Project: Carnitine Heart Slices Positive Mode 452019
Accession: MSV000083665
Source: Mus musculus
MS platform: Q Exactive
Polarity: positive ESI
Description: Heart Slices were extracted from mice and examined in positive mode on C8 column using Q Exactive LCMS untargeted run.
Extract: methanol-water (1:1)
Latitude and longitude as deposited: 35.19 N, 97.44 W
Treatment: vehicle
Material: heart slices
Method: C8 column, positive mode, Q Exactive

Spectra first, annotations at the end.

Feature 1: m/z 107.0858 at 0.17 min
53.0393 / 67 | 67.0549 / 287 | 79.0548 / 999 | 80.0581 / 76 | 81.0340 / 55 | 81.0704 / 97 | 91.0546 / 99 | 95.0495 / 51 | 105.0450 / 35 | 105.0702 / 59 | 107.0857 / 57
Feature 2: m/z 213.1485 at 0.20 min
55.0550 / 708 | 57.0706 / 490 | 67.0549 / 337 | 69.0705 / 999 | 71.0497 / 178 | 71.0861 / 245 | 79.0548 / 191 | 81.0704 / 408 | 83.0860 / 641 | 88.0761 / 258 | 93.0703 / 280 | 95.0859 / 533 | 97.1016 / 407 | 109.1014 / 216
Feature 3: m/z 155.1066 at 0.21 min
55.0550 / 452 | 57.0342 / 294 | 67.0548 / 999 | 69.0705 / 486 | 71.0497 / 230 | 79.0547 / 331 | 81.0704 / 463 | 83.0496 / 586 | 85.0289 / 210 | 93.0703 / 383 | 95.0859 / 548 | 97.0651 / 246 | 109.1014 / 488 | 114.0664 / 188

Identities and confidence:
1 (107.0858): Ion formula C8H11+; adduct and structure open.
Annotated peaks: 53.0393 C4H5+; 67.0549 C5H7+; 79.0548 C6H7+; 81.0704 C6H9+; 91.0546 C7H7+; 107.0857 C8H11+ precursor
2 (213.1485): Ion formula C12H21O3+; adduct and structure open.
Annotated peaks: 55.0550 C4H7+; 57.0706 C4H9+; 67.0549 C5H7+; 69.0705 C5H9+; 71.0497 C4H7O+; 71.0861 C5H11+; 79.0548 C6H7+; 81.0704 C6H9+; 83.0860 C6H11+; 93.0703 C7H9+; 95.0859 C7H11+; 97.1016 C7H13+; 109.1014 C8H13+
3 (155.1066): C9H15O2+; most likely C9H14O2 as [M+H]+. No structure assigned.
Annotated peaks: 55.0550 C4H7+; 57.0342 C3H5O+; 67.0548 C5H7+; 69.0705 C5H9+; 71.0497 C4H7O+; 79.0547 C6H7+; 81.0704 C6H9+; 83.0496 C5H7O+; 85.0289 C4H5O2+; 93.0703 C7H9+; 95.0859 C7H11+; 97.0651 C6H9O+; 109.1014 C8H13+
